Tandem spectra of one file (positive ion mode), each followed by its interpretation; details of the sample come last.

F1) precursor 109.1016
55.0551 | 66 <C4H7+ (C4H6 lost)> / 67.0550 | 1000 <C5H7+ (C3H6 lost)> / 68.0583 | 45 / 77.9994 | 94 / 79.0549 | 38 / 81.0705 | 224 <C6H9+ (C2H4 lost)> / 86.0070 | 37 / 87.0046 | 970 / 88.0048 | 38 / 96.0098 | 80 / 100.0248 | 65 / 105.0037 | 109 / 109.1015 | 775 <C8H13+ (precursor)>
ID: Ion formula C8H13+; adduct and structure open. Possibly formed in the source. Retention time: 161 s.

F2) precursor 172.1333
59.0499 | 42 <C3H7O+ (C6H11NO lost)> / 67.0549 | 541 <C5H7+ (C4H11NO2 lost)> / 68.0583 | 32 / 71.0498 | 35 / 81.0705 | 50 <C6H9+ (C3H9NO2 lost)> / 83.0861 | 53 <C6H11+ (C3H7NO2 lost)> / 95.0860 | 78 <C7H11+ (C2H7NO2 lost)> / 109.1015 | 1000 <C8H13+ (CH5NO2 lost)> / 110.1048 | 101 / 111.0807 | 41 <C7H11O+ (C2H7NO lost)> / 119.0857 | 74 <C9H11+ (2 H2O + NH3 lost)> / 137.0961 | 65 <C9H13O+ (H2O + NH3 lost)> / 155.1066 | 204 <C9H15O2+ (NH3 lost)>
ID: Ion formula C9H18NO2+; adduct and structure open. Retention time: 156 s.

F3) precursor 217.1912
67.0550 | 190 <C5H7+ (C6H18N2O2 lost)> / 80.9484 | 91 / 90.9482 | 79 / 109.1016 | 606 <C8H13+ (C3H12N2O2 lost)> / 110.1048 | 78 / 119.0857 | 109 <C9H11+ (C2H14N2O2 lost)> / 137.0962 | 98 / 155.1066 | 595 / 156.1101 | 93 / 165.0910 | 97 / 172.1334 | 1000 <C9H18NO2+ (C2H7N lost)> / 172.9523 | 81 / 173.1173 | 669 / 173.1367 | 107 / 174.1207 | 78 / 176.9720 | 153 / 177.9674 | 163 / 183.1016 | 108
ID: Ion formula C11H25N2O2+; adduct and structure open. This ion alone may not settle the call. Retention time: 143 s.

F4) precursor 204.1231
81.0705 | 163 <C6H9+ (C3H9NO4 lost)> / 84.9603 | 270 / 95.0860 | 192 <C7H11+ (C2H7NO4 lost)> / 105.0703 | 97 <C8H9+ (CH9NO4 lost)> / 107.0859 | 93 <C8H11+ (CH7NO4 lost)> / 109.0652 | 196 <C7H9O+ (C2H9NO3 lost)> / 116.9974 | 105 / 123.0807 | 970 <C8H11O+ (CH7NO3 lost)> / 124.0841 | 92 / 141.0910 | 275 <C8H13O2+ (CH5NO2 lost)> / 144.9922 | 196 / 151.0754 | 1000 <C9H11O2+ (2 H2O + NH3 lost)> / 163.0026 | 320 / 169.0860 | 930 <C9H13O3+ (H2O + NH3 lost)> / 170.0895 | 119 / 171.1016 | 118 / 187.0966 | 886 <C9H15O4+ (NH3 lost)> / 188.0999 | 110
ID: Ion formula C9H18NO4+; adduct and structure open. Retention time: 135 s.

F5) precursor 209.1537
71.0499 | 459 <C4H7O+ (C9H14O lost)> / 81.0705 | 315 <C6H9+ (C7H12O2 lost)> / 83.0862 | 617 <C6H11+ (C7H10O2 lost)> / 93.0704 | 537 <C7H9+ (C6H12O2 lost)> / 99.0446 | 805 <C5H7O2+ (C8H14 lost)> / 99.0809 | 606 <C6H11O+ (C7H10O lost)> / 105.0703 | 404 <C8H9+ (C5H12O2 lost)> / 107.0860 | 477 <C8H11+ (C5H10O2 lost)> / 109.0652 | 354 <C7H9O+ (C6H12O lost)> / 119.0859 | 645 <C9H11+ (C4H10O2 lost)> / 127.0755 | 385 <C7H11O2+ (C6H10 lost)> / 131.0856 | 299 <C10H11+ (C3H10O2 lost)> / 133.1014 | 917 <C10H13+ (C3H8O2 lost)> / 135.0806 | 309 <C9H11O+ (C4H10O lost)> / 151.1119 | 715 <C10H15O+ (C3H6O lost)> / 153.0911 | 1000 <C9H13O2+ (C4H8 lost)> / 173.1325 | 448 <C13H17+ (2 H2O lost)> / 209.1538 | 289 <C13H21O2+ (precursor)>
ID: C13H21O2+; most likely C13H20O2 as [M+H]+. No structure assigned. Retention time: 149 s.
Possible structures for C13H20O2 [M+H]+ (probability): CC(=O)C=CC12OC1(C)CCCC2(C)C: 0.22; 3,5,5-trimethyl-4-(3-oxobutyl)cyclohex-2-en-1-one, CC(=O)CCC1C(C)=CC(=O)CC1(C)C: 0.09; something else: 0.69

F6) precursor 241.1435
59.0500 | 82 <C3H7O+ (C10H14O3 lost)> / 71.0499 | 125 <C4H7O+ (C9H14O3 lost)> / 83.0497 | 51 <C5H7O+ (C8H14O3 lost)> / 99.0445 | 1000 <C5H7O2+ (C8H14O2 lost)> / 100.0479 | 58 / 107.0859 | 339 <C8H11+ (C5H10O4 lost)> / 121.1015 | 32 / 123.0806 | 35 / 125.0963 | 406 <C8H13O+ (C5H8O3 lost)> / 143.1068 | 73 <C8H15O2+ (C5H6O2 lost)> / 165.0912 | 48 <C10H13O2+ (C3H8O2 lost)>
ID: C13H21O4+; most likely C13H20O4 as [M+H]+. No structure assigned. Retention time: 162 s.
Possible structures for C13H20O4 [M+H]+ (probability): 6,6-dimethylundecane-2,5,7,10-tetrone, CC(=O)CCC(=O)C(C)(C)C(=O)CCC(C)=O (in silico): 0.13; tridecane-2,5,9,12-tetrone, CC(=O)CCC(=O)CCCC(=O)CCC(C)=O: 0.08; CC12CCC3(OO1)C(C)(C)CCC(=O)C3(C)O2: 0.03; something else: 0.76

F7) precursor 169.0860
55.0551 | 163 <C4H7+ (C5H6O3 lost)> / 67.0550 | 200 <C5H7+ (C4H6O3 lost)> / 79.0549 | 490 <C6H7+ (C3H6O3 lost)> / 81.0705 | 587 <C6H9+ (C3H4O3 lost)> / 83.0862 | 186 <C6H11+ (C3H2O3 lost)> / 93.0704 | 172 <C7H9+ (C2H4O3 lost)> / 95.0861 | 1000 <C7H11+ (C2H2O3 lost)> / 97.1017 | 325 <C7H13+ (C2O3 lost)> / 105.0703 | 247 <C8H9+ (CH2O2 + H2O lost)> / 107.0860 | 385 <C8H11+ (CH2O3 lost)> / 109.0652 | 147 <C7H9O+ (C2H4O2 lost)> / 123.0807 | 930 <C8H11O+ (CH2O2 lost)> / 124.1124 | 183 / 125.0963 | 373 <C8H13O+ (CO2 lost)> / 135.0805 | 160 / 147.0252 | 245 / 151.0755 | 199 <C9H11O2+ (H2O lost)> / 153.0912 | 113
ID: Ion formula C9H13O3+; adduct and structure open. Retention time: 146 s.

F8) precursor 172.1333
59.0500 | 32 / 67.0550 | 538 <C5H7+ (C4H11NO2 lost)> / 68.0583 | 31 / 71.0499 | 34 / 81.0705 | 44 <C6H9+ (C3H9NO2 lost)> / 83.0861 | 48 <C6H11+ (C3H7NO2 lost)> / 95.0861 | 74 <C7H11+ (C2H7NO2 lost)> / 109.1016 | 1000 <C8H13+ (CH5NO2 lost)> / 110.1049 | 97 / 111.0808 | 43 <C7H11O+ (C2H7NO lost)> / 119.0858 | 84 <C9H11+ (2 H2O + NH3 lost)> / 137.0962 | 62 <C9H13O+ (H2O + NH3 lost)> / 155.1067 | 200 <C9H15O2+ (NH3 lost)>
ID: C9H18NO2+; most likely C9H14O2 as [M+NH4]+. No structure assigned. Retention time: 167 s.

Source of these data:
Study organism: Homo sapiens
MS platform: Q Exactive
Study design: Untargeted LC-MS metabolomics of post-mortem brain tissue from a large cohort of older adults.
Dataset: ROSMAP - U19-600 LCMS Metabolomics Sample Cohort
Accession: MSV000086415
